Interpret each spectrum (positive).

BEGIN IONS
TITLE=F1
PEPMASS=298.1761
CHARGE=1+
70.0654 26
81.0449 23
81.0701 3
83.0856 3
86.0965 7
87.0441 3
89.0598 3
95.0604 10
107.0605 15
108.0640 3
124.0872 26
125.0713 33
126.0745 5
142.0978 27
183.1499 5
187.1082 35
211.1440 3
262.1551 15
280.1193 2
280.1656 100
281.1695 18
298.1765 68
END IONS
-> Likely formula C14H23N3O4 ([M+H]+, ion C14H24N3O4+). Class: Fatty Acyls. (p = 0.92). RT 45 s.
Possible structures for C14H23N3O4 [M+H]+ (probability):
- O=C(O)CCCCCCC(=O)NC(CO)Cc1cnc[nH]1 (in silico) 0.20
- other 0.80
Peaks:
- 298.1765 = precursor
- 280.1656 = C14H22N3O3+
- 262.1551 = C14H20N3O2+
- 187.1082 = C8H15N2O3+
- 183.1499 = C10H19N2O+
- 142.0978 = C6H12N3O+
- 125.0713 = C6H9N2O+
- 124.0872 = C6H10N3+
- 107.0605 = C6H7N2+
- 95.0604 = C5H7N2+
- 86.0965 = C5H12N+
- 81.0449 = C4H5N2+
- 70.0654 = C4H8N+

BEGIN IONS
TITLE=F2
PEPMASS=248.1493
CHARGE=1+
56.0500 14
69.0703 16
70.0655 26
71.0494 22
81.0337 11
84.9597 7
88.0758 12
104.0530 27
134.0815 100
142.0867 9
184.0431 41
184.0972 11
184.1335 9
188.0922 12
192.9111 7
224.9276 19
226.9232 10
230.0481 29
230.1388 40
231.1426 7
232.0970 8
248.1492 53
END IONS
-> Likely formula C11H21NO5 ([M+H]+, ion C11H22NO5+). Class: Carboxylic acids and derivatives. (p = 0.96). RT 38 s.
Peaks:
- 248.1492 = precursor
- 230.1388 = C11H20NO4+
- 188.0922 = C8H14NO4+
- 184.1335 = C10H18NO2+
- 184.0972 = C9H14NO3+
- 142.0867 = C7H12NO2+
- 134.0815 = C5H12NO3+
- 88.0758 = C4H10NO+
- 81.0337 = C5H5O+
- 71.0494 = C4H7O+
- 70.0655 = C4H8N+
- 69.0703 = C5H9+
- 56.0500 = C3H6N+

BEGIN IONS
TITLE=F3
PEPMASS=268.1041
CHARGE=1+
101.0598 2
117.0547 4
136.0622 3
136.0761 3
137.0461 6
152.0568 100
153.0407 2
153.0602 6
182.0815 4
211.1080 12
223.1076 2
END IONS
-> Likely formula C10H13N5O4 ([M+H]+, ion C10H14N5O4+). Class: Purine nucleosides. (p = 0.97). RT 25 s.
Possible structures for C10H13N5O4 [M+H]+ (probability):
- 2'-Deoxyguanosine, N=c1nc(O)c2ncn(C3CC(O)C(CO)O3)c2[nH]1 0.22
- O=c1[nH]c(NC2CC(O)C(CO)O2)nc2nc[nH]c12 0.06
- other 0.72
Peaks:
- 152.0568 = C5H6N5O+
- 137.0461 = C5H5N4O+

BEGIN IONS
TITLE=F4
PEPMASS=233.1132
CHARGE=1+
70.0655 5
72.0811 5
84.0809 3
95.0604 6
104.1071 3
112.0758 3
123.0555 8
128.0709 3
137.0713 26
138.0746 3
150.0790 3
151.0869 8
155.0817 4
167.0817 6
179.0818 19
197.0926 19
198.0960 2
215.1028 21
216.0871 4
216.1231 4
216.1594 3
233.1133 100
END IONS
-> Likely formula C9H16N2O5 ([M+H]+, ion C9H17N2O5+). (p = 0.96). RT 15 s.
Possible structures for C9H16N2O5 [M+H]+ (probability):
- CC(O)c1ncc(C(O)C(O)C(O)CO)[nH]1 0.44
- other 0.56
Peaks:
- 233.1133 = precursor
- 216.0871 = C9H14NO5+
- 215.1028 = C9H15N2O4+
- 197.0926 = C9H13N2O3+
- 179.0818 = C9H11N2O2+
- 167.0817 = C8H11N2O2+
- 155.0817 = C7H11N2O2+
- 151.0869 = C8H11N2O+
- 150.0790 = C8H10N2O+•
- 137.0713 = C7H9N2O+
- 128.0709 = C6H10NO2+
- 123.0555 = C6H7N2O+
- 112.0758 = C6H10NO+
- 104.1071 = C5H14NO+
- 95.0604 = C5H7N2+
- 84.0809 = C5H10N+
- 72.0811 = C4H10N+
- 70.0655 = C4H8N+

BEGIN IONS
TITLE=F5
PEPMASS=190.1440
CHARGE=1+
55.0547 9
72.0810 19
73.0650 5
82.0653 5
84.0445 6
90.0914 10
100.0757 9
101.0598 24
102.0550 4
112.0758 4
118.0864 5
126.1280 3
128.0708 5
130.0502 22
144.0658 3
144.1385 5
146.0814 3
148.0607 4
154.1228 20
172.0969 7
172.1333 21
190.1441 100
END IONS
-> Likely formula C9H19NO3 ([M+H]+, ion C9H20NO3+). (p = 0.97). RT 21 s.
Possible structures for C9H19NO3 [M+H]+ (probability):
- CC(O)C(C)NCCCCC(=O)O (in silico) 0.08
- 5-(4-hydroxybutylamino)pentanoic acid, O=C(O)CCCCNCCCCO 0.07
- other 0.85
Peaks:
- 190.1441 = precursor
- 172.1333 = C9H18NO2+
- 154.1228 = C9H16NO+
- 146.0814 = C6H12NO3+
- 144.1385 = C8H18NO+
- 128.0708 = C6H10NO2+
- 126.1280 = C8H16N+
- 118.0864 = C5H12NO2+
- 112.0758 = C6H10NO+
- 102.0550 = C4H8NO2+
- 101.0598 = C5H9O2+
- 100.0757 = C5H10NO+
- 90.0914 = C4H12NO+
- 84.0445 = C4H6NO+
- 82.0653 = C5H8N+
- 73.0650 = C4H9O+
- 72.0810 = C4H10N+
- 55.0547 = C4H7+

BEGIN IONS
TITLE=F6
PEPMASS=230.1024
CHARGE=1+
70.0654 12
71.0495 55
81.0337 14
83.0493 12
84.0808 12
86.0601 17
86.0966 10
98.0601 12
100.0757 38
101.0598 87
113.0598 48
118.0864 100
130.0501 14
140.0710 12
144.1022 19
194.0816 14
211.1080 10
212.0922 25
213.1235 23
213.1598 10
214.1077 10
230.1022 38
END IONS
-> Ion formula C10H16NO5+; adduct and structure open. (p = 1.00). RT 26 s.
Peaks:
- 230.1022 = precursor
- 212.0922 = C10H14NO4+
- 194.0816 = C10H12NO3+
- 144.1022 = C7H14NO2+
- 140.0710 = C7H10NO2+
- 130.0501 = C5H8NO3+
- 118.0864 = C5H12NO2+
- 113.0598 = C6H9O2+
- 101.0598 = C5H9O2+
- 100.0757 = C5H10NO+
- 98.0601 = C5H8NO+
- 86.0966 = C5H12N+
- 86.0601 = C4H8NO+
- 84.0808 = C5H10N+
- 83.0493 = C5H7O+
- 81.0337 = C5H5O+
- 71.0495 = C4H7O+
- 70.0654 = C4H8N+

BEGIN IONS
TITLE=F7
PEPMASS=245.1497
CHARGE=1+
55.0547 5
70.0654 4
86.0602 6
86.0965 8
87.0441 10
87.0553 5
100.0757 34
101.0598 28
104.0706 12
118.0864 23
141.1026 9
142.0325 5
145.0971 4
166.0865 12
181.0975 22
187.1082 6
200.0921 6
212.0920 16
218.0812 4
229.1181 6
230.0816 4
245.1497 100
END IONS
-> Ion formula C11H21N2O4+; adduct and structure open. Class: Carboxylic acids and derivatives. (p = 0.99). RT 31 s.
Peaks:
- 245.1497 = precursor
- 229.1181 = C10H17N2O4+
- 200.0921 = C9H14NO4+
- 187.1082 = C8H15N2O3+
- 181.0975 = C9H13N2O2+
- 166.0865 = C9H12NO2+
- 145.0971 = C6H13N2O2+
- 141.1026 = C7H13N2O+
- 118.0864 = C5H12NO2+
- 104.0706 = C4H10NO2+
- 101.0598 = C5H9O2+
- 100.0757 = C5H10NO+
- 87.0553 = C3H7N2O+
- 87.0441 = C4H7O2+
- 86.0965 = C5H12N+
- 86.0602 = C4H8NO+
- 70.0654 = C4H8N+
- 55.0547 = C4H7+

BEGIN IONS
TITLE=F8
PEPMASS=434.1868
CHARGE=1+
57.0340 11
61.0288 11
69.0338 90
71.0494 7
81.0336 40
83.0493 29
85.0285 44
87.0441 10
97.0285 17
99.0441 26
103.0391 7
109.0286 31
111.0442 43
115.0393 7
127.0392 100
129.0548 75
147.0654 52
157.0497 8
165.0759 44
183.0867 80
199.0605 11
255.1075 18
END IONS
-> Likely formula C15H28O13 ([M+NH4]+, ion C15H32NO13+). (p = 0.98). RT 18 s.
Peaks:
- 255.1075 = C9H19O8+
- 199.0605 = C9H11O5+
- 183.0867 = C6H15O6+
- 165.0759 = C6H13O5+
- 157.0497 = C7H9O4+
- 147.0654 = C6H11O4+
- 129.0548 = C6H9O3+
- 127.0392 = C6H7O3+
- 115.0393 = C5H7O3+
- 111.0442 = C6H7O2+
- 109.0286 = C6H5O2+
- 103.0391 = C4H7O3+
- 99.0441 = C5H7O2+
- 97.0285 = C5H5O2+
- 87.0441 = C4H7O2+
- 85.0285 = C4H5O2+
- 83.0493 = C5H7O+
- 81.0336 = C5H5O+
- 71.0494 = C4H7O+
- 69.0338 = C4H5O+
- 61.0288 = C2H5O2+
- 57.0340 = C3H5O+

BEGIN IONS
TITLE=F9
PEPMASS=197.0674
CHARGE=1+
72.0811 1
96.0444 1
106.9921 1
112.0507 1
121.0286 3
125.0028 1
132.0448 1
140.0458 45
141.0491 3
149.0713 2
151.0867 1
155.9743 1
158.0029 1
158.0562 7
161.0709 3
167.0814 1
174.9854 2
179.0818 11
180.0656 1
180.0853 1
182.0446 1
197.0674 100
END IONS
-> Likely formula C7H8N4O3 ([M+H]+, ion C7H9N4O3+). (p = 0.95). RT 51 s.
Possible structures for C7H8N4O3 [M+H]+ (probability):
- 1,7-dimethyluric acid, Cn1c(=O)[nH]c2[nH]c(=O)n(C)c2c1=O 0.27
- 1,9-dimethyluric acid, Cn1c(=O)[nH]c2c([nH]c(=O)n2C)c1=O 0.04
- 1,3-dimethyluric acid, Cn1c(=O)c2[nH]c(=O)[nH]c2n(C)c1=O 0.04
- other 0.65
Peaks:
- 197.0674 = precursor
- 158.0562 = C5H8N3O3+
- 140.0458 = C5H6N3O2+

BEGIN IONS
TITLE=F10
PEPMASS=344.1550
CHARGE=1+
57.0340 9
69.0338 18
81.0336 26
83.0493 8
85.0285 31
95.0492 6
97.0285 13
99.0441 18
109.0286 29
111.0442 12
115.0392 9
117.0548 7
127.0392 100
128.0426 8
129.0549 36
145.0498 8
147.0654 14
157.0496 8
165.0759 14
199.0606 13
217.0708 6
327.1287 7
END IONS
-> Likely formula C12H22O10 ([M+NH4]+, ion C12H26NO10+). (p = 0.98). RT 17 s.
Peaks:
- 327.1287 = C12H23O10+
- 217.0708 = C9H13O6+
- 199.0606 = C9H11O5+
- 165.0759 = C6H13O5+
- 157.0496 = C7H9O4+
- 147.0654 = C6H11O4+
- 145.0498 = C6H9O4+
- 129.0549 = C6H9O3+
- 127.0392 = C6H7O3+
- 117.0548 = C5H9O3+
- 115.0392 = C5H7O3+
- 111.0442 = C6H7O2+
- 109.0286 = C6H5O2+
- 99.0441 = C5H7O2+
- 97.0285 = C5H5O2+
- 95.0492 = C6H7O+
- 85.0285 = C4H5O2+
- 83.0493 = C5H7O+
- 81.0336 = C5H5O+
- 69.0338 = C4H5O+
- 57.0340 = C3H5O+

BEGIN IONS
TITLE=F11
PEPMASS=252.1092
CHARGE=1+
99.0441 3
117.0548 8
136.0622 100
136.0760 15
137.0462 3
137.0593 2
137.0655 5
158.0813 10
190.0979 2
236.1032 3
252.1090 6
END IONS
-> Level 3: C10H13N5O3 | [M+H]+ | Deoxyadenosine or isomer | Nc1ncnc2c1ncn2C1CC(O)C(CO)O1 Alternative with the same formula: 5'-deoxyadenosine (CC1OC(n2cnc3c(N)ncnc32)C(O)C1O). (Nucleosides, nucleotides, and analogues > Purine nucleosides). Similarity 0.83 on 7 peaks. RT 21 s.
Peaks:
- 252.1090 = precursor
- 136.0622 = C5H6N5+
- 117.0548 = C5H9O3+
- 99.0441 = C5H7O2+

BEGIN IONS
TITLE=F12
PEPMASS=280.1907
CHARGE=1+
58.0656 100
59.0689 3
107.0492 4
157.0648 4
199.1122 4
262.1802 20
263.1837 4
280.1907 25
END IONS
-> Likely formula C16H25NO3 ([M+H]+, ion C16H26NO3+). (p = 0.99). RT 21 s.
Possible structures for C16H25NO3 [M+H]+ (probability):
- Axomadol, COc1cccc(C2(O)CC(O)CCC2CN(C)C)c1 0.13
- CN(C)CC(c1ccc(O)cc1)C1(O)CCCC(O)C1 0.08
- CN(C)CC(c1ccc(O)cc1)C1(O)CCC(O)CC1 0.04
- other 0.75
Peaks:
- 280.1907 = precursor
- 262.1802 = C16H24NO2+
- 107.0492 = C7H7O+
- 58.0656 = C3H8N+

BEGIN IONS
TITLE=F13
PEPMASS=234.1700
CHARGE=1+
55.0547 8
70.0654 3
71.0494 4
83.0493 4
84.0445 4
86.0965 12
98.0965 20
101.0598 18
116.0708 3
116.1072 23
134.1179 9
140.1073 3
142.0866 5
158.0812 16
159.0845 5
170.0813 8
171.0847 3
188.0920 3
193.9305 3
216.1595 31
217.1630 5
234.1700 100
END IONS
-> Likely formula C11H23NO4 ([M+H]+, ion C11H24NO4+). (p = 0.94). RT 21 s.
Possible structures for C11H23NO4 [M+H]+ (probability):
- CC(O)CN(CCCCC(=O)O)CC(C)O (in silico) 0.11
- other 0.89
Peaks:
- 234.1700 = precursor
- 216.1595 = C11H22NO3+
- 140.1073 = C8H14NO+
- 134.1179 = C6H16NO2+
- 116.1072 = C6H14NO+
- 116.0708 = C5H10NO2+
- 101.0598 = C5H9O2+
- 98.0965 = C6H12N+
- 86.0965 = C5H12N+
- 84.0445 = C4H6NO+
- 83.0493 = C5H7O+
- 71.0494 = C4H7O+
- 70.0654 = C4H8N+
- 55.0547 = C4H7+

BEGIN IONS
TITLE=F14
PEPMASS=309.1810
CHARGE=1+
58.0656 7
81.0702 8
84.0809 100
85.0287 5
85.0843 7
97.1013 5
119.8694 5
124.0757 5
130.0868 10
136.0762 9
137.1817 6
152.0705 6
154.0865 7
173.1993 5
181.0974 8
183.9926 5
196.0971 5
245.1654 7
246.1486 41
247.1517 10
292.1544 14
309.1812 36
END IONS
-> Likely formula C16H24N2O4 ([M+H]+, ion C16H25N2O4+). Class: Carboxylic acids and derivatives. (p = 0.82). RT 42 s.
Possible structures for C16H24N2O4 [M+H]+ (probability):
- NCCCCC(NC(CCc1ccccc1)C(=O)O)C(=O)O 0.40
- 6-amino-2-[3-(4-methoxyphenyl)propanoylamino]hexanoic acid, COc1ccc(CCC(=O)NC(CCCCN)C(=O)O)cc1 0.04
- other 0.56
Peaks:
- 309.1812 = precursor
- 292.1544 = C16H22NO4+
- 246.1486 = C15H20NO2+
- 245.1654 = C15H21N2O+
- 196.0971 = C10H14NO3+
- 181.0974 = C9H13N2O2+
- 154.0865 = C8H12NO2+
- 152.0705 = C8H10NO2+
- 136.0762 = C8H10NO+
- 130.0868 = C6H12NO2+
- 124.0757 = C7H10NO+
- 97.1013 = C7H13+
- 85.0287 = C4H5O2+
- 84.0809 = C5H10N+
- 81.0702 = C6H9+
- 58.0656 = C3H8N+

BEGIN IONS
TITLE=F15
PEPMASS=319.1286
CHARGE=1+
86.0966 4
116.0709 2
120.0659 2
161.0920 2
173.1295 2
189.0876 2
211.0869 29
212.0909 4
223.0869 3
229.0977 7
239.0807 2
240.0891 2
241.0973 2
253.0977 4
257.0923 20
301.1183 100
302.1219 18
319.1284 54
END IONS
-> Ion formula probably C16H19N2O5+. (p = 0.81). RT 40 s.
Possible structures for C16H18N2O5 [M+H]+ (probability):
- OCc1cc2c([nH]c3ccccc32)c(C(O)C(O)C(O)CO)n1 0.05
- 1-(1H-perimidin-2-yl)pentane-1,2,3,4,5-pentol, OCC(O)C(O)C(O)C(O)C1=Nc2cccc3cccc(c23)N1 0.05
- other 0.90
Peaks:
- 319.1284 = precursor
- 301.1183 = C16H17N2O4+
- 257.0923 = C14H13N2O3+
- 229.0977 = C13H13N2O2+
- 211.0869 = C13H11N2O+

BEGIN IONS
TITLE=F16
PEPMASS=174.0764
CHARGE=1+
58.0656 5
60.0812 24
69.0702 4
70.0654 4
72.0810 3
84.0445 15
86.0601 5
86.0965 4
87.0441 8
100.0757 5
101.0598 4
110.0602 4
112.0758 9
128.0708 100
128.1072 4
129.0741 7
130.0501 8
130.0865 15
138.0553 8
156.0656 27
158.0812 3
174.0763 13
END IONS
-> Likely formula C7H11NO4 ([M+H]+, ion C7H12NO4+). (p = 0.86). RT 23 s.
Peaks:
- 174.0763 = precursor
- 156.0656 = C7H10NO3+
- 138.0553 = C7H8NO2+
- 130.0865 = C6H12NO2+
- 130.0501 = C5H8NO3+
- 128.0708 = C6H10NO2+
- 112.0758 = C6H10NO+
- 100.0757 = C5H10NO+
- 87.0441 = C4H7O2+
- 86.0965 = C5H12N+
- 86.0601 = C4H8NO+
- 84.0445 = C4H6NO+
- 69.0702 = C5H9+
- 60.0812 = C3H10N+
- 58.0656 = C3H8N+

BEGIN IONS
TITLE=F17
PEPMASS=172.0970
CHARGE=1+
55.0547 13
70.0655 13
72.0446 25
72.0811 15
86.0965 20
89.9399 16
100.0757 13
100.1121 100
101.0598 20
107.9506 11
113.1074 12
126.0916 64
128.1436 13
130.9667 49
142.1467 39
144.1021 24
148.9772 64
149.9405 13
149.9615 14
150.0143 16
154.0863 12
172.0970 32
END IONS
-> Ion formula C8H14NO3+; adduct and structure open. (p = 0.98). RT 35 s.
Peaks:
- 172.0970 = precursor
- 154.0863 = C8H12NO2+
- 144.1021 = C7H14NO2+
- 126.0916 = C7H12NO+
- 101.0598 = C5H9O2+
- 100.1121 = C6H14N+
- 100.0757 = C5H10NO+
- 86.0965 = C5H12N+
- 72.0811 = C4H10N+
- 72.0446 = C3H6NO+
- 70.0655 = C4H8N+
- 55.0547 = C4H7+

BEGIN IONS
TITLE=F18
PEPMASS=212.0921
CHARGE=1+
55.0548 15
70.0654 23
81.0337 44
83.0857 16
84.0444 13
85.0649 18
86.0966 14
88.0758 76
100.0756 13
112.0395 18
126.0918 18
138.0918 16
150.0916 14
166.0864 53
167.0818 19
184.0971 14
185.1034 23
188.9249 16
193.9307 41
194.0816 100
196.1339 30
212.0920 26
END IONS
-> Likely formula C10H13NO4 ([M+H]+, ion C10H14NO4+). (p = 0.82). RT 51 s.
Peaks:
- 212.0920 = precursor
- 194.0816 = C10H12NO3+
- 184.0971 = C9H14NO3+
- 166.0864 = C9H12NO2+
- 150.0916 = C9H12NO+
- 138.0918 = C8H12NO+
- 126.0918 = C7H12NO+
- 112.0395 = C5H6NO2+
- 100.0756 = C5H10NO+
- 88.0758 = C4H10NO+
- 85.0649 = C5H9O+
- 84.0444 = C4H6NO+
- 83.0857 = C6H11+
- 81.0337 = C5H5O+
- 70.0654 = C4H8N+
- 55.0548 = C4H7+

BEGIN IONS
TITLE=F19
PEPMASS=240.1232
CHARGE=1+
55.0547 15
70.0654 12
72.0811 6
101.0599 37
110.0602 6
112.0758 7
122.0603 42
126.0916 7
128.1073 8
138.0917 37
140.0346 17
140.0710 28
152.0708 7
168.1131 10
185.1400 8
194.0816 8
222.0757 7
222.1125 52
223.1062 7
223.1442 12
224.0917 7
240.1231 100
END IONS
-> Ion formula C12H18NO4+; adduct and structure open. (p = 0.99). RT 29 s.
Peaks:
- 240.1231 = precursor
- 224.0917 = C11H14NO4+
- 222.1125 = C12H16NO3+
- 194.0816 = C10H12NO3+
- 152.0708 = C8H10NO2+
- 140.0710 = C7H10NO2+
- 140.0346 = C6H6NO3+
- 138.0917 = C8H12NO+
- 128.1073 = C7H14NO+
- 126.0916 = C7H12NO+
- 122.0603 = C7H8NO+
- 112.0758 = C6H10NO+
- 110.0602 = C6H8NO+
- 101.0599 = C5H9O2+
- 72.0811 = C4H10N+
- 70.0654 = C4H8N+
- 55.0547 = C4H7+

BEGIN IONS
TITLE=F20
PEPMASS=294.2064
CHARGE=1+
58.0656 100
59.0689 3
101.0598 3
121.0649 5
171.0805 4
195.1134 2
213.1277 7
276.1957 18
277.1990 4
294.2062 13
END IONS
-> Likely formula C17H27NO3 ([M+H]+, ion C17H28NO3+). Class: Phenol ethers. (p = 0.98). RT 44 s.
Possible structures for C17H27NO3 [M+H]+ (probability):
- COc1ccc(C(CN(C)C)C2(O)CCCC(O)C2)cc1 0.05
- Venlafaxine N-Oxide, COc1ccc(C(C[N+](C)(C)[O-])C2(O)CCCCC2)cc1 0.04
- CC1=C2CCC(C)(O)C2C2OC(=O)C(CN(C)C)C2CC1 0.03
- other 0.88
Peaks:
- 294.2062 = precursor
- 276.1957 = C17H26NO2+
- 213.1277 = C15H17O+
- 121.0649 = C8H9O+
- 58.0656 = C3H8N+

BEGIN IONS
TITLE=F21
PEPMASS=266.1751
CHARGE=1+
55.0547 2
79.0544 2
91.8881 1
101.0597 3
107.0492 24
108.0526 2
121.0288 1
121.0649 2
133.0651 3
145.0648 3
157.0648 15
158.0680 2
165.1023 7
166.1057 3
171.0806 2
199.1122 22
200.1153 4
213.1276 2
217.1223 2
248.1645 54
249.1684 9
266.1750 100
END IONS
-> Ion formula C15H24NO3+; adduct and structure open. (p = 1.00). RT 47 s.
Peaks:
- 266.1750 = precursor
- 248.1645 = C15H22NO2+
- 199.1122 = C14H15O+
- 145.0648 = C10H9O+
- 133.0651 = C9H9O+
- 121.0649 = C8H9O+
- 107.0492 = C7H7O+
- 101.0597 = C5H9O2+
- 55.0547 = C4H7+

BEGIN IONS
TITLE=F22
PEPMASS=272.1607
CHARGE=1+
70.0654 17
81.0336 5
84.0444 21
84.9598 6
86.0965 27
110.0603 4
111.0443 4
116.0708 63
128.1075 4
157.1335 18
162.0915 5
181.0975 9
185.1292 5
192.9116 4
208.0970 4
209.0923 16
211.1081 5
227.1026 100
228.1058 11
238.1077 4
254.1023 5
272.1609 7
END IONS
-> Likely formula C12H21N3O4 ([M+H]+, ion C12H22N3O4+). (p = 0.82). RT 33 s.
Peaks:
- 272.1609 = precursor
- 227.1026 = C10H15N2O4+
- 211.1081 = C10H15N2O3+
- 209.0923 = C10H13N2O3+
- 185.1292 = C9H17N2O2+
- 181.0975 = C9H13N2O2+
- 162.0915 = C10H12NO+
- 157.1335 = C8H17N2O+
- 116.0708 = C5H10NO2+
- 86.0965 = C5H12N+
- 84.0444 = C4H6NO+
- 81.0336 = C5H5O+
- 70.0654 = C4H8N+

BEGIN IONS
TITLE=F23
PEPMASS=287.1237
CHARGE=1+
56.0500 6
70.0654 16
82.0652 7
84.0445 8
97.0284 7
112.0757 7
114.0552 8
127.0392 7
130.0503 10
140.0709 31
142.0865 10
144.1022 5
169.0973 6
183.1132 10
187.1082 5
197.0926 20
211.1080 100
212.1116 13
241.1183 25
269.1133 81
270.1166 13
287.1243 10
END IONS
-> Likely formula C12H18N2O6 ([M+H]+, ion C12H19N2O6+). (p = 0.80). RT 24 s.
Peaks:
- 287.1243 = precursor
- 269.1133 = C12H17N2O5+
- 241.1183 = C11H17N2O4+
- 211.1080 = C10H15N2O3+
- 197.0926 = C9H13N2O3+
- 187.1082 = C8H15N2O3+
- 183.1132 = C9H15N2O2+
- 169.0973 = C8H13N2O2+
- 144.1022 = C7H14NO2+
- 142.0865 = C7H12NO2+
- 140.0709 = C7H10NO2+
- 130.0503 = C5H8NO3+
- 127.0392 = C6H7O3+
- 114.0552 = C5H8NO2+
- 112.0757 = C6H10NO+
- 97.0284 = C5H5O2+
- 84.0445 = C4H6NO+
- 82.0652 = C5H8N+
- 70.0654 = C4H8N+
- 56.0500 = C3H6N+

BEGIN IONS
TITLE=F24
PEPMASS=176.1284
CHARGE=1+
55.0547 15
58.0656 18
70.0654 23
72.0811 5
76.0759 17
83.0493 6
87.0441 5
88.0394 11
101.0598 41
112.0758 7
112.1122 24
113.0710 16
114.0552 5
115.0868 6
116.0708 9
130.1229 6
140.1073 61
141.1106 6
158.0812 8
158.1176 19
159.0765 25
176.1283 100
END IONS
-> Likely formula C8H17NO3 ([M+H]+, ion C8H18NO3+). (p = 0.97). RT 17 s.
Possible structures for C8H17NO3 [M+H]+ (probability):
- 5-(2-hydroxypropylamino)pentanoic acid, CC(O)CNCCCCC(=O)O 0.33
- 5-(1-hydroxypropan-2-ylamino)pentanoic acid, CC(CO)NCCCCC(=O)O 0.06
- other 0.61
Peaks:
- 176.1283 = precursor
- 158.1176 = C8H16NO2+
- 140.1073 = C8H14NO+
- 130.1229 = C7H16NO+
- 116.0708 = C5H10NO2+
- 114.0552 = C5H8NO2+
- 112.1122 = C7H14N+
- 112.0758 = C6H10NO+
- 101.0598 = C5H9O2+
- 88.0394 = C3H6NO2+
- 87.0441 = C4H7O2+
- 83.0493 = C5H7O+
- 76.0759 = C3H10NO+
- 72.0811 = C4H10N+
- 70.0654 = C4H8N+
- 58.0656 = C3H8N+
- 55.0547 = C4H7+

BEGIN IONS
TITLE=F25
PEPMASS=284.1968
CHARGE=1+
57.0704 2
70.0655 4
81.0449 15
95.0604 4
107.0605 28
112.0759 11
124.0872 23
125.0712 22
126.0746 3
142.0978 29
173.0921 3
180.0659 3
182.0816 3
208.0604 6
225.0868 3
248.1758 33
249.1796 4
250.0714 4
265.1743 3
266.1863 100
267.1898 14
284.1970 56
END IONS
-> Likely formula C14H25N3O3 ([M+H]+, ion C14H26N3O3+). (p = 0.96). RT 40 s.
Possible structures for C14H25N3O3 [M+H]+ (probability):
- CCCCCC(O)CC(=O)NC(CO)Cc1cnc[nH]1 (in silico) 0.07
- CCC(O)CCCCC(=O)NC(CO)Cc1cnc[nH]1 (in silico) 0.03
- O=C(CCCCCCCO)NC(CO)Cc1cnc[nH]1 (in silico) 0.03
- other 0.87
Peaks:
- 284.1970 = precursor
- 266.1863 = C14H24N3O2+
- 248.1758 = C14H22N3O+
- 142.0978 = C6H12N3O+
- 125.0712 = C6H9N2O+
- 124.0872 = C6H10N3+
- 112.0759 = C6H10NO+
- 107.0605 = C6H7N2+
- 81.0449 = C4H5N2+
